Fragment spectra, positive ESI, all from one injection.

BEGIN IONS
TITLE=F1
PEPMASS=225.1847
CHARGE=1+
197.190 999 C13H25O+ (CO lost)
95.086 477 C7H11+
81.070 446 C6H9+
71.049 442 C4H7O+
109.101 301 C8H13+
67.054 261 C5H7+
69.070 255 C5H9+
71.086 243 C5H11+
57.070 198 C4H9+
85.101 136 C6H13+
97.101 133 C7H13+
83.086 121 C6H11+
55.055 120 C4H7+
196.089 108
123.117 108 C9H15+
85.065 103 C5H9O+
195.175 91 C13H23O+ (CH2O lost)
195.137 89 C12H19O2+ (C2H6 lost)
57.034 46 C3H5O+
148.989 46
133.101 42
END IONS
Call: Ion formula C14H25O2+; adduct and structure open. Likely class: Fatty Acyls. Estimated probability 1.00.

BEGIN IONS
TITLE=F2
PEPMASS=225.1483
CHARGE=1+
207.137 999 C13H19O2+ (H2O lost)
225.149 988 C13H21O3+ precursor
149.096 976 C10H13O+ (C3H8O2 lost)
81.070 943 C6H9+
69.070 828 C5H9+
147.117 578 C11H15+ (C2H6O3 lost)
93.070 570 C7H9+
95.086 551 C7H11+
97.065 520 C6H9O+
95.049 511 C6H7O+
105.070 502 C8H9+
67.054 470 C5H7+
79.054 428 C6H7+
107.086 415 C8H11+
83.086 414 C6H11+
161.133 400 C12H17+ (CH2O2 + H2O lost)
194.117 392
109.064 375 C7H9O+
119.085 354 C9H11+
71.049 326 C4H7O+
91.054 319 C7H7+
85.065 317 C5H9O+
195.137 299 C12H19O2+ (CH2O lost)
121.102 292 C9H13+
131.086 200 C10H11+ (C3H10O3 lost)
123.080 194 C8H11O+
189.128 154 C13H17O+ (2 H2O lost)
69.039 153
207.185 149
105.034 138 C7H5O+
165.127 128 C11H17O+ (C2H4O2 lost)
195.104 124
55.055 122 C4H7+
99.044 116 C5H7O2+
70.017 110
70.038 99
END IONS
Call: Ion C13H21O3+, likely [M+H]+ of C13H20O3; structure open. Estimated probability 0.76.

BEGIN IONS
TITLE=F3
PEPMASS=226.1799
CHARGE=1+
226.180 999 C13H24NO2+ precursor
180.175 537 C12H22N+ (CH2O2 lost)
83.086 494 C6H11+
81.070 409 C6H9+
95.086 367 C7H11+
163.148 301 C12H19+ (CH5NO2 lost)
97.101 249 C7H13+
107.086 242 C8H11+
69.070 224 C5H9+
55.055 179 C4H7+
121.101 167 C9H13+
93.070 160 C7H9+
67.054 139 C5H7+
198.186 121
57.070 112 C4H9+
111.081 112 C7H11O+
181.159 110 C12H21O+ (CH3NO lost)
173.133 104
100.076 90 C5H10NO+
79.054 89 C6H7+
97.065 86 C6H9O+
195.138 67
86.060 67
124.112 66 C8H14N+
109.101 60 C8H13+
110.096 58 C7H12N+
71.086 56 C5H11+
114.092 51 C6H12NO+
85.065 40 C5H9O+
208.170 40
131.085 35
138.127 32 C9H16N+ (C4H8O2 lost)
196.091 32
135.117 32 C10H15+ (C3H9NO2 lost)
194.118 28
END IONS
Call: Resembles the [M+H-H2O]+ spectrum of FA 13:1;O2 (m/z 227.1642); the precursor differs by +HN -O. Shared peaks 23, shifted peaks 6. Ion formula C13H24NO2+. Most simply O replaced by NH (such as acid to amide), position undetermined. The scaffold is a hypothesis. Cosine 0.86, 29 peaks.

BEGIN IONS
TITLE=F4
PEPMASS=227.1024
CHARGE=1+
116.070 999 C5H10NO2+
84.044 785 C4H6NO+ (*C1CCC(=O)N1)
70.065 538 C4H8N+ pyrrolinium (proline/pyrrolidine immonium)
227.102 357 C10H15N2O4+ precursor
181.097 145 C9H13N2O2+ (CH2O2 lost)
194.117 140
209.091 76 C10H13N2O3+ (H2O lost)
END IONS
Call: Level 2: PyroGlu-Pro | C10H14N2O4 | [M+H]+ | O=C1CCC(C(=O)N2CCCC2C(=O)O)N1. Compound class: Carboxylic acids and derivatives. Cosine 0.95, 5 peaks.

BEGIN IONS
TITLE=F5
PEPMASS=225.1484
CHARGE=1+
225.148 999 C13H21O3+ precursor
81.070 970 C6H9+
85.065 875 C5H9O+
95.085 835 C7H11+
57.070 632 C4H9+
141.091 404 C8H13O2+ (C5H8O lost)
207.139 372
67.054 351 C5H7+
195.137 318 C12H19O2+ (CH2O lost)
71.049 288 C4H7O+
107.085 273 C8H11+
79.054 252 C6H7+
93.070 245 C7H9+
70.052 242
99.044 239 C5H7O2+
194.118 236
69.000 230
69.008 183
154.063 173 C8H10O3+•
105.070 155 C8H9+
85.029 154 C4H5O2+
123.080 153 C8H11O+
91.054 150 C7H7+
69.070 142 C5H9+
97.065 136 C6H9O+
109.101 134 C8H13+
70.017 127
133.101 114 C10H13+ (C3H8O3 lost)
105.033 113 C7H5O+
83.086 109 C6H11+
119.085 105 C9H11+
196.091 102
189.165 101
125.096 97 C8H13O+
179.143 93 C12H19O+ (CH2O2 lost)
161.132 91 C12H17+ (CH2O2 + H2O lost)
END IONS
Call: Ion formula C13H21O3+; adduct and structure open. Estimated probability 1.00.
